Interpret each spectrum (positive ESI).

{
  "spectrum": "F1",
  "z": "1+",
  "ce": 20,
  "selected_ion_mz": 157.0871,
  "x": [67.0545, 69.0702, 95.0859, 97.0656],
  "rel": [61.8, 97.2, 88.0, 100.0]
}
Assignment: Ion formula C8H13O3+; adduct and structure open. Estimated probability 0.99. It comes off at 163 s.
Peak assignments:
- 67.0545: C5H7+ (loss of C3H6O3)
- 69.0702: C5H9+ (loss of C3H4O3)
- 95.0859: C7H11+ (loss of CH2O3)
- 97.0656: C6H9O+ (loss of C2H4O2)

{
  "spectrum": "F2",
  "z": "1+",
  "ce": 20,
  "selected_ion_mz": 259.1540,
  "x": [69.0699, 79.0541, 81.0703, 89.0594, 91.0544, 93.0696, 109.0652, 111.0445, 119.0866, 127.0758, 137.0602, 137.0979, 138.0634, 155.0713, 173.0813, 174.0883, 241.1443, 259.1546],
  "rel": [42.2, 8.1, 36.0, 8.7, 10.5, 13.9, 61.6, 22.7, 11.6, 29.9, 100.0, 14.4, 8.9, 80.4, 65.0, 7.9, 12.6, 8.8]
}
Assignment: Ion formula C13H23O5+; adduct and structure open. Estimated probability 0.99. It comes off at 179 s.
Peak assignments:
- 69.0699: C5H9+
- 79.0541: C6H7+
- 81.0703: C6H9+
- 89.0594: C4H9O2+
- 91.0544: C7H7+
- 93.0696: C7H9+
- 109.0652: C7H9O+
- 111.0445: C6H7O2+
- 119.0866: C9H11+
- 127.0758: C7H11O2+
- 137.0602: C8H9O2+
- 137.0979: C9H13O+
- 155.0713: C8H11O3+
- 173.0813: C8H13O4+ (loss of C5H10O)
- 241.1443: C13H21O4+ (loss of H2O)
- 259.1546: C13H23O5+ (precursor)

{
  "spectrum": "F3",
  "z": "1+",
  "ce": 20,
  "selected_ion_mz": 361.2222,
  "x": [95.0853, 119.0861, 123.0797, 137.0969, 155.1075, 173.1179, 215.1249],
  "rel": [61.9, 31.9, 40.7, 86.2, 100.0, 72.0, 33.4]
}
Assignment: Likely formula C18H32O7 ([M+H]+, ion C18H33O7+). Estimated probability 0.93. It comes off at 166 s.
Peak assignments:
- 95.0853: C7H11+
- 119.0861: C9H11+
- 123.0797: C8H11O+
- 137.0969: C9H13O+
- 155.1075: C9H15O2+
- 173.1179: C9H17O3+

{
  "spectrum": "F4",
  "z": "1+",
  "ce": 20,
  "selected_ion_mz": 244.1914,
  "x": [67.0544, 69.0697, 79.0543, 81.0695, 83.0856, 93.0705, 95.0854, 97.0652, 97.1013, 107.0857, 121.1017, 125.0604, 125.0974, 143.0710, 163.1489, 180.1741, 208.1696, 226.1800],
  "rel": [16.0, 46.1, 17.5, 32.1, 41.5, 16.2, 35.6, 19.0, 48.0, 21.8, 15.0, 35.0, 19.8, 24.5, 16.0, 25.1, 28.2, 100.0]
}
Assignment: Likely formula C13H25NO3 ([M+H]+, ion C13H26NO3+). Class: Fatty Acyls. Estimated probability 0.93. It comes off at 165 s.
Peak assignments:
- 67.0544: C5H7+
- 69.0697: C5H9+
- 79.0543: C6H7+
- 81.0695: C6H9+
- 83.0856: C6H11+
- 93.0705: C7H9+
- 95.0854: C7H11+
- 97.0652: C6H9O+
- 97.1013: C7H13+
- 107.0857: C8H11+
- 121.1017: C9H13+
- 125.0604: C7H9O2+
- 125.0974: C8H13O+
- 143.0710: C7H11O3+
- 163.1489: C12H19+ (loss of CH7NO3)
- 180.1741: C12H22N+ (loss of CH2O2 + H2O)
- 208.1696: C13H22NO+ (loss of 2 H2O)
- 226.1800: C13H24NO2+ (loss of H2O)
Chance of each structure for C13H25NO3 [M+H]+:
- 13-amino-13-oxotridecanoic acid, NC(=O)CCCCCCCCCCCC(=O)O (in silico), p=21%
- other, p=79%

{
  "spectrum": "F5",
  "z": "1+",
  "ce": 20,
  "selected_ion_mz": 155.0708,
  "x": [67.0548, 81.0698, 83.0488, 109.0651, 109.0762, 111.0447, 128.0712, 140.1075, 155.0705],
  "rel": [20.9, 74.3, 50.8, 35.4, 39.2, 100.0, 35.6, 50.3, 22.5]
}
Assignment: Ion formula C8H11O3+; adduct and structure open. Estimated probability 0.93. It comes off at 182 s.
Peak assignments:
- 67.0548: C5H7+ (loss of C3H4O3)
- 81.0698: C6H9+ (loss of C2H2O3)
- 83.0488: C5H7O+ (loss of C3H4O2)
- 109.0651: C7H9O+ (loss of CH2O2)
- 111.0447: C6H7O2+ (loss of C2H4O)
- 155.0705: C8H11O3+ (precursor)

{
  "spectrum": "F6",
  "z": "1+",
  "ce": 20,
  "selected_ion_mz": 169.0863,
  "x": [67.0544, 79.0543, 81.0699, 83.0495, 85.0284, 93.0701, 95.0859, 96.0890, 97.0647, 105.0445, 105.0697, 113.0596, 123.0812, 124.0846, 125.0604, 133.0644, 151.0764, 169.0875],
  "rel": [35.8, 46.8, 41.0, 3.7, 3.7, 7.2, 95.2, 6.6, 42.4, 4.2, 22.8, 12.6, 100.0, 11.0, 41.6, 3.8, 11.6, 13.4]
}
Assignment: Ion formula C9H13O3+; adduct and structure open. Estimated probability 1.00. It comes off at 167 s.
Peak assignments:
- 67.0544: C5H7+
- 79.0543: C6H7+ (loss of C3H6O3)
- 81.0699: C6H9+ (loss of C3H4O3)
- 93.0701: C7H9+ (loss of C2H4O3)
- 95.0859: C7H11+ (loss of C2H2O3)
- 97.0647: C6H9O+ (loss of C3H4O2)
- 105.0697: C8H9+ (loss of CH2O2 + H2O)
- 113.0596: C6H9O2+ (loss of C3H4O)
- 123.0812: C8H11O+ (loss of CH2O2)
- 125.0604: C7H9O2+ (loss of C2H4O)
- 151.0764: C9H11O2+ (loss of H2O)
- 169.0875: C9H13O3+ (precursor)

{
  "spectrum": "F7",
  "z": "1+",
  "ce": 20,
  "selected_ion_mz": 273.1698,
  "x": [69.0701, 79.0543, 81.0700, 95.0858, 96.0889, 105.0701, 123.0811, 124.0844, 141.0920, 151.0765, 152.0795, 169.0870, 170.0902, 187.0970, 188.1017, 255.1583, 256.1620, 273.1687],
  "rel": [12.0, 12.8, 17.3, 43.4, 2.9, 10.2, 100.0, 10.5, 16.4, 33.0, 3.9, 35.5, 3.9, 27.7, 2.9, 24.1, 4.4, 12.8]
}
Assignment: Ion formula C14H25O5+; adduct and structure open. Estimated probability 0.99. It comes off at 170 s.
Peak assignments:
- 69.0701: C5H9+
- 79.0543: C6H7+
- 81.0700: C6H9+
- 95.0858: C7H11+
- 105.0701: C8H9+
- 123.0811: C8H11O+
- 141.0920: C8H13O2+
- 169.0870: C9H13O3+
- 187.0970: C9H15O4+ (loss of C5H10O)
- 255.1583: C14H23O4+ (loss of H2O)
- 273.1687: C14H25O5+ (precursor)

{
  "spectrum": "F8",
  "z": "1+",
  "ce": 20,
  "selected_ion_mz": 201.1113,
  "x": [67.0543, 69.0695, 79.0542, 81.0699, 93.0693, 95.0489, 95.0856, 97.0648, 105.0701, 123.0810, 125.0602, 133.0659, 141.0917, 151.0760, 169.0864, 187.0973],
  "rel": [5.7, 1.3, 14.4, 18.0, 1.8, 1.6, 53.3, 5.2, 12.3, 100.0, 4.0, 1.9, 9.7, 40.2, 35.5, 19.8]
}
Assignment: Ion formula C10H17O4+; adduct and structure open. Estimated probability 0.92. It comes off at 171 s.
Peak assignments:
- 67.0543: C5H7+
- 79.0542: C6H7+
- 81.0699: C6H9+
- 95.0856: C7H11+
- 97.0648: C6H9O+
- 105.0701: C8H9+ (loss of C2H8O4)
- 123.0810: C8H11O+ (loss of C2H6O3)
- 125.0602: C7H9O2+ (loss of C3H8O2)
- 141.0917: C8H13O2+ (loss of C2H4O2)
- 151.0760: C9H11O2+ (loss of CH6O2)
- 169.0864: C9H13O3+ (loss of CH4O)
- 187.0973: C9H15O4+ (loss of CH2)

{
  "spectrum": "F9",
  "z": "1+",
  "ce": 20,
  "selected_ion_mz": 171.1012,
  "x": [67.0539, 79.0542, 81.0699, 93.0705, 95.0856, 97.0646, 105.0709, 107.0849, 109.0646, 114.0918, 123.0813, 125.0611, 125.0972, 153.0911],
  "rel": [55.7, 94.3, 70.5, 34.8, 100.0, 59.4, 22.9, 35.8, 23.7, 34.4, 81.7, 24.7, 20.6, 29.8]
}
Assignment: Ion formula C9H15O3+; adduct and structure open. Estimated probability 0.99. It comes off at 190 s.
Peak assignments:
- 67.0539: C5H7+
- 79.0542: C6H7+ (loss of C3H8O3)
- 81.0699: C6H9+ (loss of C3H6O3)
- 93.0705: C7H9+ (loss of C2H6O3)
- 95.0856: C7H11+ (loss of C2H4O3)
- 97.0646: C6H9O+ (loss of C3H6O2)
- 105.0709: C8H9+ (loss of CH6O3)
- 107.0849: C8H11+ (loss of CH2O2 + H2O)
- 109.0646: C7H9O+ (loss of C2H6O2)
- 123.0813: C8H11O+ (loss of CH4O2)
- 125.0611: C7H9O2+ (loss of C2H6O)
- 125.0972: C8H13O+ (loss of CH2O2)
- 153.0911: C9H13O2+ (loss of H2O)

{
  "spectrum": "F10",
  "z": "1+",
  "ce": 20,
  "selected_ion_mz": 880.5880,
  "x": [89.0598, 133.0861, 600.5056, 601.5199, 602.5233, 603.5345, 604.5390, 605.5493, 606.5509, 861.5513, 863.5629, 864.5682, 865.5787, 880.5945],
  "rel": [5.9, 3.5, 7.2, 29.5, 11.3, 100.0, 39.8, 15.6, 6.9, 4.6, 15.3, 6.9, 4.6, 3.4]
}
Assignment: Level 4: C45H87NO13P+. It comes off at 206 s.
Peak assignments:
- 601.5199: C39H69O4+
- 603.5345: C39H71O4+
- 863.5629: C45H84O13P+ (loss of NH3)
- 880.5945: C45H87NO13P+ (precursor)

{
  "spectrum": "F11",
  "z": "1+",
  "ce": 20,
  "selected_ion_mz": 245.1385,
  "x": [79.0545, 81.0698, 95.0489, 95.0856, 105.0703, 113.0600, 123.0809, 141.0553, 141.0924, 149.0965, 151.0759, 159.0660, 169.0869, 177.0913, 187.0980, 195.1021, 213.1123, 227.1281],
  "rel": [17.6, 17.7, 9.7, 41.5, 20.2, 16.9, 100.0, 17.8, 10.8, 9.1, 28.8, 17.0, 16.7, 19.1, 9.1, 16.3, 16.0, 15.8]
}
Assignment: Ion formula C12H21O5+; adduct and structure open. Estimated probability 1.00. It comes off at 187 s.
Peak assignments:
- 79.0545: C6H7+
- 81.0698: C6H9+
- 95.0489: C6H7O+
- 95.0856: C7H11+
- 105.0703: C8H9+
- 113.0600: C6H9O2+
- 123.0809: C8H11O+
- 141.0553: C7H9O3+
- 141.0924: C8H13O2+
- 149.0965: C10H13O+ (loss of C2H8O4)
- 151.0759: C9H11O2+ (loss of C3H10O3)
- 159.0660: C7H11O4+ (loss of C5H10O)
- 169.0869: C9H13O3+ (loss of C3H8O2)
- 177.0913: C11H13O2+ (loss of CH8O3)
- 187.0980: C9H15O4+ (loss of C3H6O)
- 195.1021: C11H15O3+ (loss of CH6O2)
- 213.1123: C11H17O4+ (loss of CH4O)
- 227.1281: C12H19O4+ (loss of H2O)

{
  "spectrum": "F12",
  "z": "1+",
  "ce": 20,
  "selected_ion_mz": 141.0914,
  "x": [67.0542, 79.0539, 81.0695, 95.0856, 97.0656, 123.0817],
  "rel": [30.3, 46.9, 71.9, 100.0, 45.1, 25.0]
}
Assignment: Ion formula C8H13O2+; adduct and structure open. Estimated probability 1.00. It comes off at 168 s.
Peak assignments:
- 67.0542: C5H7+ (loss of C3H6O2)
- 79.0539: C6H7+ (loss of C2H6O2)
- 81.0695: C6H9+ (loss of C2H4O2)
- 95.0856: C7H11+ (loss of CH2O2)
- 97.0656: C6H9O+ (loss of C2H4O)
- 123.0817: C8H11O+ (loss of H2O)

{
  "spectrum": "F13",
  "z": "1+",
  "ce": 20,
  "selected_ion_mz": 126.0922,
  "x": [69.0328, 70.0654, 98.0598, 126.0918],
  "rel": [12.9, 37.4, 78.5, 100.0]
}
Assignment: Ion formula C7H12NO+; adduct and structure open. May be an in-source fragment. Estimated probability 1.00. It comes off at 205 s.
Peak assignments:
- 69.0328: C4H5O+ (loss of C3H7N)
- 70.0654: C4H8N+ (loss of C3H4O)
- 98.0598: C5H8NO+ (loss of C2H4)
- 126.0918: C7H12NO+ (precursor)

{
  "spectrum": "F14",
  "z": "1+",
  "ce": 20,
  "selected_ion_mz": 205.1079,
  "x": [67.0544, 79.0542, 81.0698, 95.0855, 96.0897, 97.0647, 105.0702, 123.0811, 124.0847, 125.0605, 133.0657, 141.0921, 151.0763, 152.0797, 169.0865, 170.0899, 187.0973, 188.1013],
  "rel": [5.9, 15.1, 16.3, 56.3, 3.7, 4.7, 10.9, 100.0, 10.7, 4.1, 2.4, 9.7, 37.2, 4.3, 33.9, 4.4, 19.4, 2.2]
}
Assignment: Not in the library, but it fragments like Hydroxysebacic acid (O=C(O)CCCCCCC(O)CC(=O)O) offset by -14.0157 = -CH2. Likely C9H16O5, observed as [M+H]+. Treat the relationship as a lead only. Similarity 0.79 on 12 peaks. It comes off at 174 s.
Peak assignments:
- 67.0544: C5H7+
- 79.0542: C6H7+
- 81.0698: C6H9+
- 95.0855: C7H11+
- 105.0702: C8H9+
- 123.0811: C8H11O+ (loss of CH6O4)
- 133.0657: C9H9O+ (loss of H8O4)
- 141.0921: C8H13O2+ (loss of CH2O2 + H2O)
- 151.0763: C9H11O2+ (loss of 3 H2O)
- 169.0865: C9H13O3+ (loss of 2 H2O)
- 187.0973: C9H15O4+ (loss of H2O)

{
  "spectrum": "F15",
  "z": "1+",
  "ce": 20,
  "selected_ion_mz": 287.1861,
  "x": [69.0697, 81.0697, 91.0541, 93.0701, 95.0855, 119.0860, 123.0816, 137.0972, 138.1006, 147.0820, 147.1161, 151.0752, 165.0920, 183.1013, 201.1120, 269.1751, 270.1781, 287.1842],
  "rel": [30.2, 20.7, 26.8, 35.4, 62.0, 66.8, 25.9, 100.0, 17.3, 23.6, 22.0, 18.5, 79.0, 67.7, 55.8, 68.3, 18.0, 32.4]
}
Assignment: Level 3: related to the [M+H]+ ion of Hydroxysebacic acid, O=C(O)CCCCCCC(O)CC(=O)O, with +C5H8 (+68.0626 Da). Formula C15H26O5, [M+H]+. The scaffold is a hypothesis. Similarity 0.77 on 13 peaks. It comes off at 164 s.
Peak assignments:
- 91.0541: C7H7+
- 93.0701: C7H9+
- 95.0855: C7H11+
- 119.0860: C9H11+
- 123.0816: C8H11O+
- 137.0972: C9H13O+
- 147.0820: C10H11O+
- 147.1161: C11H15+
- 183.1013: C10H15O3+
- 201.1120: C10H17O4+ (loss of C5H10O)
- 269.1751: C15H25O4+ (loss of H2O)
- 287.1842: C15H27O5+ (precursor)

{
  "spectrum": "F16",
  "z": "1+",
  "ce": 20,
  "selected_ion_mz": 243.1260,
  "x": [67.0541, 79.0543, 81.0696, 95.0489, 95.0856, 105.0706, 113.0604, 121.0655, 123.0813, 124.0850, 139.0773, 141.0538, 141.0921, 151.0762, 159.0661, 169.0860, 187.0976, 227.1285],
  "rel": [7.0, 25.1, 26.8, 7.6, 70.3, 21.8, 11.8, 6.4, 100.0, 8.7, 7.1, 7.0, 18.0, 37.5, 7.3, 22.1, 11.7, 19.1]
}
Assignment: Ion formula C12H19O5+; adduct and structure open. Estimated probability 0.99. It comes off at 201 s.
Peak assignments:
- 67.0541: C5H7+
- 79.0543: C6H7+
- 81.0696: C6H9+
- 95.0489: C6H7O+
- 95.0856: C7H11+
- 105.0706: C8H9+
- 113.0604: C6H9O2+
- 121.0655: C8H9O+
- 123.0813: C8H11O+
- 139.0773: C8H11O2+
- 141.0538: C7H9O3+
- 141.0921: C8H13O2+
- 151.0762: C9H11O2+ (loss of C3H8O3)
- 159.0661: C7H11O4+ (loss of C5H8O)
- 169.0860: C9H13O3+ (loss of C3H6O2)
- 187.0976: C9H15O4+ (loss of C3H4O)

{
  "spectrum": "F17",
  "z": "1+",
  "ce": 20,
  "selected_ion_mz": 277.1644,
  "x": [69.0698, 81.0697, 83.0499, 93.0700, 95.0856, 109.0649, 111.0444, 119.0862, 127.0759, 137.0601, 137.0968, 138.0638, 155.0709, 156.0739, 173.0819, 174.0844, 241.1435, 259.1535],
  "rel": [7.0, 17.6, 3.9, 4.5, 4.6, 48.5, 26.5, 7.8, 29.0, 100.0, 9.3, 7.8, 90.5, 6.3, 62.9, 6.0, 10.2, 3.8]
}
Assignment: Ion formula C13H25O6+; adduct and structure open. Another ion of the same compound would help confirm this. Estimated probability 0.97. It comes off at 182 s.
Peak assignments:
- 69.0698: C5H9+
- 81.0697: C6H9+
- 93.0700: C7H9+
- 95.0856: C7H11+
- 109.0649: C7H9O+
- 111.0444: C6H7O2+
- 119.0862: C9H11+
- 127.0759: C7H11O2+
- 137.0601: C8H9O2+
- 137.0968: C9H13O+
- 173.0819: C8H13O4+
- 241.1435: C13H21O4+ (loss of 2 H2O)

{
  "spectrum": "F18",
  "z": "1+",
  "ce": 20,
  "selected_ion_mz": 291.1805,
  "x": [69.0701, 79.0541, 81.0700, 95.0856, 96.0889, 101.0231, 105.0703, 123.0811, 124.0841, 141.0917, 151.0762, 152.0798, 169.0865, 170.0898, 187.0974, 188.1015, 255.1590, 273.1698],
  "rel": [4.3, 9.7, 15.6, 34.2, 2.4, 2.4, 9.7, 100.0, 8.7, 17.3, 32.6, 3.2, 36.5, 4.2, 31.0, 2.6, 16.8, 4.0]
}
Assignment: Likely formula C14H26O6 ([M+H]+, ion C14H27O6+). Estimated probability 0.99. It comes off at 170 s.
Peak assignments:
- 69.0701: C5H9+
- 79.0541: C6H7+
- 81.0700: C6H9+
- 95.0856: C7H11+
- 105.0703: C8H9+
- 123.0811: C8H11O+
- 141.0917: C8H13O2+
- 151.0762: C9H11O2+
- 187.0974: C9H15O4+
- 255.1590: C14H23O4+ (loss of 2 H2O)
- 273.1698: C14H25O5+ (loss of H2O)

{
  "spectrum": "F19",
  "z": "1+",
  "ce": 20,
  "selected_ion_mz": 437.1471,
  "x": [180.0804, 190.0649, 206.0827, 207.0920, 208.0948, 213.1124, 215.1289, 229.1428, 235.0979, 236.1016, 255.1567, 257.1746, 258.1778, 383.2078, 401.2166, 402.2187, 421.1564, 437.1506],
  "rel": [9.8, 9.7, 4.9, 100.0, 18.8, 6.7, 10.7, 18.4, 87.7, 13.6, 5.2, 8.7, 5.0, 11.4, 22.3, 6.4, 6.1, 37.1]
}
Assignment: Tentative: Losartan carboxylic acid (C22H21ClN6O2, [M+H]+), CCCCc1nc(Cl)c(C(=O)O)n1Cc1ccc(-c2ccccc2-c2nn[nH]n2)cc1, or a close isomer. Belongs to Benzene and substituted derivatives. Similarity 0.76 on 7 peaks. It comes off at 165 s.

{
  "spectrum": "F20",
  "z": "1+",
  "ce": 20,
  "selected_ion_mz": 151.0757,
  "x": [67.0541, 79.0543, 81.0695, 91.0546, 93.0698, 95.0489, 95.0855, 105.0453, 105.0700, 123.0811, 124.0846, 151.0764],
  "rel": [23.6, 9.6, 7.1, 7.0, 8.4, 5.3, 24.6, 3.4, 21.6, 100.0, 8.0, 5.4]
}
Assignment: Ion formula C9H11O2+; adduct and structure open. Estimated probability 1.00. It comes off at 167 s.
Peak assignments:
- 67.0541: C5H7+ (loss of C4H4O2)
- 79.0543: C6H7+ (loss of C3H4O2)
- 81.0695: C6H9+ (loss of C3H2O2)
- 91.0546: C7H7+ (loss of C2H4O2)
- 93.0698: C7H9+ (loss of C2H2O2)
- 95.0489: C6H7O+ (loss of C3H4O)
- 95.0855: C7H11+ (loss of C2O2)
- 105.0700: C8H9+ (loss of CH2O2)
- 123.0811: C8H11O+ (loss of CO)
- 151.0764: C9H11O2+ (precursor)

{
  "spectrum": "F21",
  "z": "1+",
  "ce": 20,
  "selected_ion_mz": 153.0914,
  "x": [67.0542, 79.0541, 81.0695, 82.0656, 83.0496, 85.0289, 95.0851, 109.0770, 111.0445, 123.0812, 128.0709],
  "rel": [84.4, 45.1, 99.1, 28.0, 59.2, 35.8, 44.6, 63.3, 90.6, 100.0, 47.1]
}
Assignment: Ion formula C9H13O2+; adduct and structure open. Estimated probability 0.98. It comes off at 188 s.
Peak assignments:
- 67.0542: C5H7+ (loss of C4H6O2)
- 79.0541: C6H7+ (loss of C3H6O2)
- 81.0695: C6H9+ (loss of C3H4O2)
- 83.0496: C5H7O+ (loss of C4H6O)
- 85.0289: C4H5O2+ (loss of C5H8)
- 95.0851: C7H11+ (loss of C2H2O2)
- 111.0445: C6H7O2+ (loss of C3H6)
- 123.0812: C8H11O+ (loss of CH2O)

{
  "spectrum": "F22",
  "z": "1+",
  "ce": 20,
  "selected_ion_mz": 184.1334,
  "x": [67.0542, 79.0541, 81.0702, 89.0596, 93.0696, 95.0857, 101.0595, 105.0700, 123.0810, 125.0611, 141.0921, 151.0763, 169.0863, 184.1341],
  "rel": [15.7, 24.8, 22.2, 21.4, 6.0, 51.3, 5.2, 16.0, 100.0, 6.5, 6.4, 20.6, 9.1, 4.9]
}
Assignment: Ion formula C10H18NO2+; adduct and structure open. Estimated probability 1.00. It comes off at 179 s.
Peak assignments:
- 67.0542: C5H7+
- 79.0541: C6H7+
- 81.0702: C6H9+
- 93.0696: C7H9+ (loss of C3H9NO2)
- 95.0857: C7H11+ (loss of C3H7NO2)
- 101.0595: C5H9O2+ (loss of C5H9N)
- 105.0700: C8H9+ (loss of C2H9NO2)
- 123.0810: C8H11O+ (loss of C2H7NO)
- 125.0611: C7H9O2+ (loss of C3H9N)
- 141.0921: C8H13O2+ (loss of C2H5N)
- 184.1341: C10H18NO2+ (precursor)

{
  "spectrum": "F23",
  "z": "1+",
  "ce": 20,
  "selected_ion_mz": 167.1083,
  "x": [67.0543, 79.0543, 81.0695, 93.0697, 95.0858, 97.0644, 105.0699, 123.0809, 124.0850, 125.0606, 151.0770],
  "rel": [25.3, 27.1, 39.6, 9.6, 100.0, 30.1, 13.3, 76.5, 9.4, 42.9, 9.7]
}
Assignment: Likely formula C10H14O2 ([M+H]+, ion C10H15O2+). Estimated probability 1.00. It comes off at 186 s.
Peak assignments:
- 67.0543: C5H7+
- 79.0543: C6H7+ (loss of C4H8O2)
- 81.0695: C6H9+ (loss of C4H6O2)
- 93.0697: C7H9+ (loss of C3H6O2)
- 95.0858: C7H11+ (loss of C3H4O2)
- 97.0644: C6H9O+ (loss of C4H6O)
- 105.0699: C8H9+ (loss of C2H6O2)
- 123.0809: C8H11O+ (loss of C2H4O)
- 125.0606: C7H9O2+ (loss of C3H6)
- 151.0770: C9H11O2+ (loss of CH4)
Chance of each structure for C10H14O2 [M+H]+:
- Camphorquinone, CC12CCC(C(=O)C1=O)C2(C)C, p=47%
- other, p=53%

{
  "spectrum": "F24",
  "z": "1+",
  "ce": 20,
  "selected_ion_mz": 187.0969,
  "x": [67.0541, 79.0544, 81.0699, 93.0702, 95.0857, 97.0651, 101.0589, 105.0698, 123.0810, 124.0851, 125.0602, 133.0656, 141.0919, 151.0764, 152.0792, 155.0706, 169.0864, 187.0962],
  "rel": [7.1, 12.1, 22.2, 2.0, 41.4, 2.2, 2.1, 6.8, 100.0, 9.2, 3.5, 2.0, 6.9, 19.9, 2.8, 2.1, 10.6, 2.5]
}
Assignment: Ion formula C9H15O4+; adduct and structure open. Estimated probability 1.00. It comes off at 166 s.
Peak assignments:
- 67.0541: C5H7+
- 79.0544: C6H7+
- 81.0699: C6H9+
- 95.0857: C7H11+ (loss of C2H4O4)
- 105.0698: C8H9+ (loss of CH6O4)
- 123.0810: C8H11O+ (loss of CH2O2 + H2O)
- 141.0919: C8H13O2+ (loss of CH2O2)
- 151.0764: C9H11O2+ (loss of 2 H2O)
- 169.0864: C9H13O3+ (loss of H2O)
- 187.0962: C9H15O4+ (precursor)

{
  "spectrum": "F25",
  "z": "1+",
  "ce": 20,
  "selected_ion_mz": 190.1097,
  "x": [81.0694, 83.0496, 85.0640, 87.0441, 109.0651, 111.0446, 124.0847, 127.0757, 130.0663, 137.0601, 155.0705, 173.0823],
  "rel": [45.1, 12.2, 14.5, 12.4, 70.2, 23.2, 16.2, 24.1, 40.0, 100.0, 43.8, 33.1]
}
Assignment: Likely formula C8H12O4 ([M+NH4]+, ion C8H16NO4+). Estimated probability 0.98. It comes off at 183 s.
Peak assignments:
- 81.0694: C6H9+
- 83.0496: C5H7O+
- 85.0640: C5H9O+
- 87.0441: C4H7O2+
- 109.0651: C7H9O+ (loss of CH7NO3)
- 111.0446: C6H7O2+ (loss of C2H9NO2)
- 127.0757: C7H11O2+ (loss of CH5NO2)
- 137.0601: C8H9O2+ (loss of 2 H2O + NH3)
- 155.0705: C8H11O3+ (loss of H2O + NH3)
- 173.0823: C8H13O4+ (loss of NH3)

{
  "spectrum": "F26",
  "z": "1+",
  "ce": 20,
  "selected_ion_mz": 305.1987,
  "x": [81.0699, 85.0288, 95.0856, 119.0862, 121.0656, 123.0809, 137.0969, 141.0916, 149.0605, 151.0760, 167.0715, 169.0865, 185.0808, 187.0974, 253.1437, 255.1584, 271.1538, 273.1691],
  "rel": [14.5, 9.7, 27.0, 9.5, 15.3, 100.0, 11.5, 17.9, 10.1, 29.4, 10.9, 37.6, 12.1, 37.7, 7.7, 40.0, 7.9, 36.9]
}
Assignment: Ion formula C15H29O6+; adduct and structure open. Another ion of the same compound would help confirm this. Estimated probability 0.91. It comes off at 172 s.
Peak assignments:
- 81.0699: C6H9+
- 85.0288: C4H5O2+
- 95.0856: C7H11+
- 119.0862: C9H11+
- 121.0656: C8H9O+
- 123.0809: C8H11O+
- 137.0969: C9H13O+
- 141.0916: C8H13O2+
- 149.0605: C9H9O2+
- 151.0760: C9H11O2+
- 167.0715: C9H11O3+
- 187.0974: C9H15O4+
- 253.1437: C14H21O4+ (loss of CH8O2)
- 255.1584: C14H23O4+ (loss of CH6O2)
- 271.1538: C14H23O5+ (loss of CH6O)
- 273.1691: C14H25O5+ (loss of CH4O)

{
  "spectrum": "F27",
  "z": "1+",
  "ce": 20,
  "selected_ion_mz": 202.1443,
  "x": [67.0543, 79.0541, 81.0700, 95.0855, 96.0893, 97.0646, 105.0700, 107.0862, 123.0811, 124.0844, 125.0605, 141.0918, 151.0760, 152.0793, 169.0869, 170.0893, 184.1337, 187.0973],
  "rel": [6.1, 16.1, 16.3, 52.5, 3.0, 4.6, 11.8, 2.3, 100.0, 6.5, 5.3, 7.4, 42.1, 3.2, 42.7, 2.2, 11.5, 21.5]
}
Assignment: Ion formula C10H20NO3+; adduct and structure open. Estimated probability 0.99. It comes off at 180 s.
Peak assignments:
- 67.0543: C5H7+
- 79.0541: C6H7+
- 81.0700: C6H9+
- 95.0855: C7H11+
- 97.0646: C6H9O+
- 105.0700: C8H9+ (loss of C2H11NO3)
- 123.0811: C8H11O+ (loss of C2H9NO2)
- 125.0605: C7H9O2+ (loss of C3H11NO)
- 141.0918: C8H13O2+ (loss of C2H7NO)
- 184.1337: C10H18NO2+ (loss of H2O)

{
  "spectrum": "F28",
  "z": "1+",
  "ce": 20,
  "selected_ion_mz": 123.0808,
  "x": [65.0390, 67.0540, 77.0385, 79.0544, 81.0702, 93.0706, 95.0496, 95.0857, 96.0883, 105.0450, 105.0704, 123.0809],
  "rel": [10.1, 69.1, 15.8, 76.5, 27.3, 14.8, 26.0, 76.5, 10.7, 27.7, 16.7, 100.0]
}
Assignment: Ion formula C8H11O+; adduct and structure open. Estimated probability 1.00. It comes off at 167 s.
Peak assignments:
- 65.0390: C5H5+ (loss of C3H6O)
- 67.0540: C5H7+ (loss of C3H4O)
- 77.0385: C6H5+ (loss of C2H6O)
- 79.0544: C6H7+ (loss of C2H4O)
- 81.0702: C6H9+ (loss of C2H2O)
- 93.0706: C7H9+ (loss of CH2O)
- 95.0496: C6H7O+ (loss of C2H4)
- 95.0857: C7H11+ (loss of CO)
- 105.0704: C8H9+ (loss of H2O)
- 123.0809: C8H11O+ (precursor)

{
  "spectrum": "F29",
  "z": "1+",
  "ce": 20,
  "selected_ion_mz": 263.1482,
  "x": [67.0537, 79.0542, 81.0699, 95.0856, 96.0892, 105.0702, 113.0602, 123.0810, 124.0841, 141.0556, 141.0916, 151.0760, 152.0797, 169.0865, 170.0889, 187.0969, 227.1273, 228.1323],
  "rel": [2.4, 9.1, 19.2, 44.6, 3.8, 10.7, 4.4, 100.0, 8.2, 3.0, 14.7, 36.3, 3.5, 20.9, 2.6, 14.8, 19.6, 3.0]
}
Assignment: Likely formula C12H22O6 ([M+H]+, ion C12H23O6+). Estimated probability 0.98. It comes off at 190 s.
Peak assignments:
- 79.0542: C6H7+
- 81.0699: C6H9+
- 95.0856: C7H11+
- 105.0702: C8H9+
- 113.0602: C6H9O2+
- 123.0810: C8H11O+
- 141.0916: C8H13O2+
- 151.0760: C9H11O2+
- 169.0865: C9H13O3+ (loss of C3H10O3)
- 187.0969: C9H15O4+ (loss of C3H8O2)
- 227.1273: C12H19O4+ (loss of 2 H2O)

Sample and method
Source: Homo sapiens
MS platform: Bruker Impact II QqTOF
Method: HILIC; SeQuant ZIC-pHILIC Column; Bruker Impact II QqTOF
Clinical group: compensated NAFLD-related cirrhosis
Material: serum
Sample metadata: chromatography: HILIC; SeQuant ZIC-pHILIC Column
Dataset: Cirrhosis-related metabolomics study
Repository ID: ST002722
